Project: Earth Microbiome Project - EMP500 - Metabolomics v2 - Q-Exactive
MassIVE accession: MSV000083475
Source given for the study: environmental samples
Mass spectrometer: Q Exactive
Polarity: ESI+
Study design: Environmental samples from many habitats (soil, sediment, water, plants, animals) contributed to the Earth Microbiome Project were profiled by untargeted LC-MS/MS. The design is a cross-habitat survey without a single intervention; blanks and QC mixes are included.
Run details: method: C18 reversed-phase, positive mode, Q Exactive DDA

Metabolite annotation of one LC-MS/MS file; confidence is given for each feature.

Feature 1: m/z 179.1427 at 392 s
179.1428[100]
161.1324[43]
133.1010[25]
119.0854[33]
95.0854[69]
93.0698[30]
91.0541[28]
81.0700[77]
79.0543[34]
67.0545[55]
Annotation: Fragment formulas: 95.0854 C7H11+, 81.0700 C6H9+. Ion formula C12H19O+; adduct and structure open.

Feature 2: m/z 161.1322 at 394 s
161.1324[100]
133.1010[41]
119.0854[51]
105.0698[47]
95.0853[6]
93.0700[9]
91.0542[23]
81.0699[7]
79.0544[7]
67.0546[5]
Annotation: Fragment formulas: 133.1010 C10H13+, 119.0854 C9H11+, 105.0698 C8H9+, 91.0542 C7H7+. Ion formula C12H17+; adduct and structure open.

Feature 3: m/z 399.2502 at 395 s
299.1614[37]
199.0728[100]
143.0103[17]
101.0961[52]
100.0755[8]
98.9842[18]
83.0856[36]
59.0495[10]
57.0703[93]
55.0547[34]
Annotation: Fragment formulas: 299.1614 C12H28O6P+, 199.0728 C6H16O5P+, 101.0961 C6H13O+, 57.0703 C4H9+. Best structure, with high confidence: Tri(butoxyethyl)phosphate, CCCCOCCOP(=O)(OCCOCCCC)OCCOCCCC (C18H39O7P, [M+H]+). Likely class: Organic phosphoric acids and derivatives.
Possible structures for C18H39O7P [M+H]+ (probability): Tri(butoxyethyl)phosphate, CCCCOCCOP(=O)(OCCOCCCC)OCCOCCCC: 0.97; other: 0.03

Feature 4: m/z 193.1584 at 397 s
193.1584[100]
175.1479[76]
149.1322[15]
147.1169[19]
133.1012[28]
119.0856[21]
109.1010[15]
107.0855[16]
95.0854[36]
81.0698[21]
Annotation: Fragments: 175.1479 C13H19+, 133.1012 C10H13+, 95.0854 C7H11+. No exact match. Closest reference: 12-Hydroxy lauric acid, O=C(O)CCCCCCCCCCCO ([M+H-2H2O]+ 181.1587), shifted by +12.0000 (+C). That gives C13H21O+.

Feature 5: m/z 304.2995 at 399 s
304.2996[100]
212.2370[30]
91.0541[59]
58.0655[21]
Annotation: Main product ions: 212.2370 C14H30N+, 91.0541 C7H7+, 58.0655 C3H8N+. [M]+ of C21H38N: Benzododecinium, CCCCCCCCCCCC[N+](C)(C)Cc1ccccc1, or an isomer much like it. Likely class: Benzene and substituted derivatives.
Possible structures for C21H38N [M]+ (probability): Benzododecinium, CCCCCCCCCCCC[N+](C)(C)Cc1ccccc1: 0.97; other: 0.03

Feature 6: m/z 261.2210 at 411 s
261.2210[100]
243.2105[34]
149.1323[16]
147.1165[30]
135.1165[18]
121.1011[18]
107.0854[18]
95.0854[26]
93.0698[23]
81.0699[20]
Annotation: Fragment formulas: 243.2105 C18H27+, 147.1165 C11H15+, 121.1011 C9H13+, 95.0854 C7H11+, 93.0698 C7H9+, 81.0699 C6H9+. Ion formula C18H29O+; adduct and structure open. Likely class: Fatty Acyls.

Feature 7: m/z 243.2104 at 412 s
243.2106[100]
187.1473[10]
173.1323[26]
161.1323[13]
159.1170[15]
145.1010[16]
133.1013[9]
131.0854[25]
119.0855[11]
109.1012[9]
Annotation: Fragment formulas: 173.1323 C13H17+, 161.1323 C12H17+, 159.1170 C12H15+, 145.1010 C11H13+, 131.0854 C10H11+, 119.0855 C9H11+. Ion formula C18H27+; adduct and structure open.

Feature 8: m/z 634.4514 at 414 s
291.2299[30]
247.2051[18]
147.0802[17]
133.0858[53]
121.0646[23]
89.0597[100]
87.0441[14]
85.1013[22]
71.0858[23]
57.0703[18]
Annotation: Peaks explained: 133.0858 C6H13O3+, 89.0597 C4H9O2+, 71.0858 C5H11+. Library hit: Nonoxynol-9; C33H60O10; [M+NH4]+; CCCCCCCCCc1ccc(OCCOCCOCCOCCOCCOCCOCCOCCOCCO)cc1. Compound class: Benzenoids / Phenol ethers.

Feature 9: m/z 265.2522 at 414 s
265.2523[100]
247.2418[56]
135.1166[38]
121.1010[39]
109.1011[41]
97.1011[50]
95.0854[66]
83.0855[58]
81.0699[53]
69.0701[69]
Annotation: Fragments: 247.2418 C18H31+, 95.0854 C7H11+, 83.0855 C6H11+, 69.0701 C5H9+. Ion formula C18H33O+; adduct and structure open. Likely class: Fatty Acyls.

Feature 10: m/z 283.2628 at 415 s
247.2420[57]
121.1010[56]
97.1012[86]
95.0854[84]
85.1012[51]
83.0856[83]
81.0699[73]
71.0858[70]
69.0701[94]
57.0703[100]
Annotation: Fragment formulas: 97.1012 C7H13+, 95.0854 C7H11+, 83.0856 C6H11+, 81.0699 C6H9+, 69.0701 C5H9+, 57.0703 C4H9+. Likely formula C18H34O2 ([M+H]+, ion C18H35O2+).

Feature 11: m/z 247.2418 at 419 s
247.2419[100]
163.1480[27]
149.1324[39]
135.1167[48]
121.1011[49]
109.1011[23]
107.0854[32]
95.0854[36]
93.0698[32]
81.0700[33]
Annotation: Fragments: 149.1324 C11H17+, 135.1167 C10H15+, 121.1011 C9H13+, 95.0854 C7H11+. Ion formula C18H31+; adduct and structure open.

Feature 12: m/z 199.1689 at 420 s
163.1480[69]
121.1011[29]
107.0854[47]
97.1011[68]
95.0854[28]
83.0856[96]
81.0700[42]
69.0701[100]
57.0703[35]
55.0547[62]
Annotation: Peaks explained: 163.1480 C12H19+, 107.0854 C8H11+, 97.1011 C7H13+, 83.0856 C6H11+, 69.0701 C5H9+, 55.0547 C4H7+. Ion formula C12H23O2+; adduct and structure open.
Possible structures (probability): 5-Dodecanolide, CCCCCCCC1CCCC(=O)O1 as [M+H]+: 0.30; 3-hydroxylauric acid, CCCCCCCCCC(O)CC(=O)O as [M+H-H2O]+: 0.03; other: 0.67

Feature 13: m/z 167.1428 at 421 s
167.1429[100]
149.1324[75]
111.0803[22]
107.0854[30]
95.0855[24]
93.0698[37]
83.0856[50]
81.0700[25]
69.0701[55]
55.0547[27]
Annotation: Assigned ions: 149.1324 C11H17+, 107.0854 C8H11+, 93.0698 C7H9+, 83.0856 C6H11+, 69.0701 C5H9+, 55.0547 C4H7+. Ion formula C11H19O+; adduct and structure open.

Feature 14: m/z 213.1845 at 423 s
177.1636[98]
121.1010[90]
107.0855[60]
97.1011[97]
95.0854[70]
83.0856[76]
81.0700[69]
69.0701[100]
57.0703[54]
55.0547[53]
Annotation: Assigned ions: 177.1636 C13H21+, 69.0701 C5H9+. Ion formula C13H25O2+; adduct and structure open.
Possible structures (probability): 13-Hydroxytridecanoic acid, O=C(O)CCCCCCCCCCCCO as [M+H-H2O]+: 0.04; delta-Tridecalactone, CCCCCCCCC1CCCC(=O)O1 as [M+H]+: 0.04; 8-hydroxytridecanoic acid, CCCCCC(O)CCCCCCC(=O)O as [M+H-H2O]+: 0.03; other: 0.89

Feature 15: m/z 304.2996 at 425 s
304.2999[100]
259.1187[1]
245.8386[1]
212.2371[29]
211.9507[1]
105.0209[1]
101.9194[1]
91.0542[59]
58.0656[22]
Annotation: Assigned ions: 212.2371 C14H30N+, 91.0542 C7H7+, 58.0656 C3H8N+. Ion formula C21H38N+; adduct and structure open. Likely class: Benzene and substituted derivatives.

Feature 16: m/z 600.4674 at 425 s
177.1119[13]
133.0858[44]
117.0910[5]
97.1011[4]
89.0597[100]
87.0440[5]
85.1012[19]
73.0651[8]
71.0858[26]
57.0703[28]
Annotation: Peaks explained: 133.0858 C6H13O3+, 89.0597 C4H9O2+, 71.0858 C5H11+, 57.0703 C4H9+. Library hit: Polidocanol; C30H62O10; [M+NH4]+; O(CCOCCOCCO)CCOCCOCCOCCOCCOCCOCCCCCCCCCCCC. Chain isomers are possible. Compound class: Organooxygen compounds.

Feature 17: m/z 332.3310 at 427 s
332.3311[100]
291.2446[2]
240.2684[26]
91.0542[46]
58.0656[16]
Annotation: Main product ions: 240.2684 C16H34N+, 91.0542 C7H7+, 58.0656 C3H8N+. [M]+ of C23H42N: Benzyl-dimethyl-tetradecylammonium, CCCCCCCCCCCCCC[N+](C)(C)Cc1ccccc1, or an isomer much like it. Likely class: Benzene and substituted derivatives.
Possible structures for C23H42N [M]+ (probability): Benzyl-dimethyl-tetradecylammonium, CCCCCCCCCCCCCC[N+](C)(C)Cc1ccccc1: 0.97; other: 0.03

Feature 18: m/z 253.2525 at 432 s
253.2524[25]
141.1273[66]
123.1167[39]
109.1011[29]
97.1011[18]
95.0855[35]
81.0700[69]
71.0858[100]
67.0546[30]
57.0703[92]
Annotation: Fragment formulas: 71.0858 C5H11+, 57.0703 C4H9+. Ion formula C17H33O+; adduct and structure open. Likely class: Fatty Acyls.

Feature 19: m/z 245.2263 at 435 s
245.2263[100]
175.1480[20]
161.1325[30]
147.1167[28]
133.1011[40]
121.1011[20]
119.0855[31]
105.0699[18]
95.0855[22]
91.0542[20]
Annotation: Fragment formulas: 161.1325 C12H17+, 147.1167 C11H15+, 133.1011 C10H13+, 119.0855 C9H11+. Ion formula C18H29+; adduct and structure open.

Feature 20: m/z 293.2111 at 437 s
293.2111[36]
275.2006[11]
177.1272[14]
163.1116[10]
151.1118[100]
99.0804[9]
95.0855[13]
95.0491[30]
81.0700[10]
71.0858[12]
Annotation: Fragments: 151.1118 C10H15O+, 95.0491 C6H7O+. Ion formula C18H29O3+; adduct and structure open.

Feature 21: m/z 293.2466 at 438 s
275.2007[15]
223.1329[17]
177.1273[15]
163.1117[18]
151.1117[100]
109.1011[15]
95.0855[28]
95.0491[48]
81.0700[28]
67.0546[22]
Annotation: Main product ions: 163.1117 C11H15O+, 151.1117 C10H15O+, 95.0855 C7H11+, 95.0491 C6H7O+, 81.0700 C6H9+, 67.0546 C5H7+. Ion formula C19H33O2+; adduct and structure open.

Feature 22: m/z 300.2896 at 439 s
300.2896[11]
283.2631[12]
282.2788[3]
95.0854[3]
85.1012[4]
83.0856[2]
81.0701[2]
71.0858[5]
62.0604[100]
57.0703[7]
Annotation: Losses: H3N (ammonia) to 283.2631. Level 2: Palmitoylethanolamide | C18H37NO2 | [M+H]+ | CCCCCCCCCCCCCCCC(=O)NCCO Shorthand NAE 16:0. Chain isomers are possible. (Carboximidic acids and derivatives)

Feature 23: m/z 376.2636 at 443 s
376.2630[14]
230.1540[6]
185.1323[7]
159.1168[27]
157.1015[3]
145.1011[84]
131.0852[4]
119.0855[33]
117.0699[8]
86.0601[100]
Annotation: Main product ions: 185.1323 C14H17+, 159.1168 C12H15+, 145.1011 C11H13+, 119.0855 C9H11+, 117.0699 C9H9+, 86.0601 C4H8NO+. Tentative composition C26H34NO+.

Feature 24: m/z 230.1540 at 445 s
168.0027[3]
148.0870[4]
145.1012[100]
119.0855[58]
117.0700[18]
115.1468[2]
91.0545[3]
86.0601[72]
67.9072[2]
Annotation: Main product ions: 145.1012 C11H13+, 119.0855 C9H11+, 117.0700 C9H9+, 86.0601 C4H8NO+. Ion formula C15H20NO+; adduct and structure open.

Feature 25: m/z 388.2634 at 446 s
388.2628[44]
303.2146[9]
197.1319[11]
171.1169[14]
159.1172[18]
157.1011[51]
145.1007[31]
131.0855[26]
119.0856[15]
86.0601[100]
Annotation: Fragments: 159.1172 C12H15+, 157.1011 C12H13+, 145.1007 C11H13+, 131.0855 C10H11+, 119.0856 C9H11+, 86.0601 C4H8NO+. Ion formula C27H34NO+; adduct and structure open.

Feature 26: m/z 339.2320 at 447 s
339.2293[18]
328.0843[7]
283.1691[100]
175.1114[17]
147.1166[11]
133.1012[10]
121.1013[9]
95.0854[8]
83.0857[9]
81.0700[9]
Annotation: Main product ions: 283.1691 C19H23O2+, 175.1114 C12H15O+, 147.1166 C11H15+. Ion formula C23H31O2+; adduct and structure open.

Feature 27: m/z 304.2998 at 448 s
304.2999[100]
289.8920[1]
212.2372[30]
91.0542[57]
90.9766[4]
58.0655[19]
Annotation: Ion formula C21H38N+; adduct and structure open. Likely class: Benzene and substituted derivatives.

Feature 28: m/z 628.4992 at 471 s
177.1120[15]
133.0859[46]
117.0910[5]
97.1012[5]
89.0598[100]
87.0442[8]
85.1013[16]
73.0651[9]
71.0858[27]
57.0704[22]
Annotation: Peaks explained: 133.0859 C6H13O3+, 89.0598 C4H9O2+, 71.0858 C5H11+, 57.0704 C4H9+. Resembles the [M+NH4]+ spectrum of Polidocanol (CCCCCCCCCCCCOCCOCCOCCOCCOCCOCCOCCOCCOCCO, m/z 600.4681); the precursor differs by +C2H4. Formula C32H66O10, [M+NH4]+. Most simply C2H4 more (chain two carbons longer, or two methyls), position undetermined.

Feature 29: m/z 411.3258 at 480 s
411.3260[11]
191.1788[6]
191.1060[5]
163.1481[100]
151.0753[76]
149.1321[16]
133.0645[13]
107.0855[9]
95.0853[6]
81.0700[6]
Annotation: Peaks explained: 163.1481 C12H19+, 151.0753 C9H11O2+. Likely formula C28H42O2 ([M+H]+, ion C28H43O2+). Likely class: Prenol lipids.
Possible structures for C28H42O2 [M+H]+ (probability): beta-Tocotrienol, CC(C)=CCCC(C)=CCCC(C)=CCCC1(C)CCc2c(C)c(O)cc(C)c2O1: 0.28; gamma-Tocotrienol, CC(C)=CCCC(C)=CCCC(C)=CCCC1(C)CCc2cc(O)c(C)c(C)c2O1: 0.11; CC(C)=CCCC(C)=CCCC(C)=CCCC1(C)CCc2c(cc(C)c(O)c2C)O1: 0.06; CC(C)=CCCC(C)=CCCC(C)=CCCC1(C)CCc2cc(C)c(C)c(O)c2O1: 0.05; 2,3-dimethyl-6-geranylgeranyl-1,4-benzoquinol, CC(C)=CCCC(C)=CCCC(C)=CCCC(C)=CCc1cc(O)c(C)c(C)c1O: 0.03; other: 0.47

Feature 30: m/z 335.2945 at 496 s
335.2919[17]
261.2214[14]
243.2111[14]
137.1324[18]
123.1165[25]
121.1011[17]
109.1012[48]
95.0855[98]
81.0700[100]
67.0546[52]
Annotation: Ion formula C22H39O2+; adduct and structure open.

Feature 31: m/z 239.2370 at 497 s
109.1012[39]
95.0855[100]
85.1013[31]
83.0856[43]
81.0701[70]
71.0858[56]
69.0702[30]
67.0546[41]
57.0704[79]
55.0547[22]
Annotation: Fragments: 95.0855 C7H11+, 83.0856 C6H11+, 81.0701 C6H9+, 71.0858 C5H11+, 67.0546 C5H7+, 57.0704 C4H9+. Ion formula C16H31O+; adduct and structure open. Likely class: Fatty Acyls.

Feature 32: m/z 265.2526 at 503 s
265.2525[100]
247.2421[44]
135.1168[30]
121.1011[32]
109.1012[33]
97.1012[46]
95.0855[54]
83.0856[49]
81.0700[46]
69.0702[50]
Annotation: Fragment formulas: 97.1012 C7H13+, 95.0855 C7H11+, 83.0856 C6H11+, 69.0702 C5H9+. Ion formula C18H33O+; adduct and structure open. Likely class: Fatty Acyls.

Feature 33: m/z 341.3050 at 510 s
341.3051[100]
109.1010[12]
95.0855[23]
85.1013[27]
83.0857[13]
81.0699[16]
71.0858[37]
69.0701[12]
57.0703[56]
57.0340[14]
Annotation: Peaks explained: 71.0858 C5H11+, 57.0703 C4H9+. Ion formula C21H41O3+; adduct and structure open. Likely class: Glycerolipids.

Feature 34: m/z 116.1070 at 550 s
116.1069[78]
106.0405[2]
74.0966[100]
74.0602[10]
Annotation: Assigned ions: 74.0966 C4H12N+, 74.0602 C3H8NO+. Ion formula C6H14NO+; adduct and structure open. Likely class: Carboxylic acids and derivatives.

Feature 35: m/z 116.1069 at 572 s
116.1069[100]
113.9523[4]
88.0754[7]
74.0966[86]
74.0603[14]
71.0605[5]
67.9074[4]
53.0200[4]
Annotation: Peaks explained: 88.0754 C4H10NO+, 74.0966 C4H12N+, 74.0603 C3H8NO+. Ion formula C6H14NO+; adduct and structure open. Likely class: Carboxylic acids and derivatives.

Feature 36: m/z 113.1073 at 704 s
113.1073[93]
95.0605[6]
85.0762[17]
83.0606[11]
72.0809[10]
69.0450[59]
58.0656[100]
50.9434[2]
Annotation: Fragments: 69.0450 C3H5N2+, 58.0656 C3H8N+. Likely formula C6H12N2 ([M+H]+, ion C6H13N2+). Likely class: Organonitrogen compounds.
Possible structures for C6H13N2 [M]+ (probability): cyanomethyl-ethyl-dimethylazanium, CC[N+](C)(C)CC#N: 0.15; other: 0.85

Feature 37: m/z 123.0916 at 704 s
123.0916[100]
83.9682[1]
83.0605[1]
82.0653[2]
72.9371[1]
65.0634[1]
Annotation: Peaks explained: 83.0605 C4H7N2+, 82.0653 C5H8N+. Ion formula C7H11N2+; adduct and structure open.

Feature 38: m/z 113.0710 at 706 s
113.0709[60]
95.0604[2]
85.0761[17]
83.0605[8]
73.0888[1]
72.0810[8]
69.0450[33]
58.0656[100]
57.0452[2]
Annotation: Fragment formulas: 85.0761 C4H9N2+, 83.0605 C4H7N2+, 69.0450 C3H5N2+, 58.0656 C3H8N+. Ion formula C5H9N2O+; adduct and structure open.
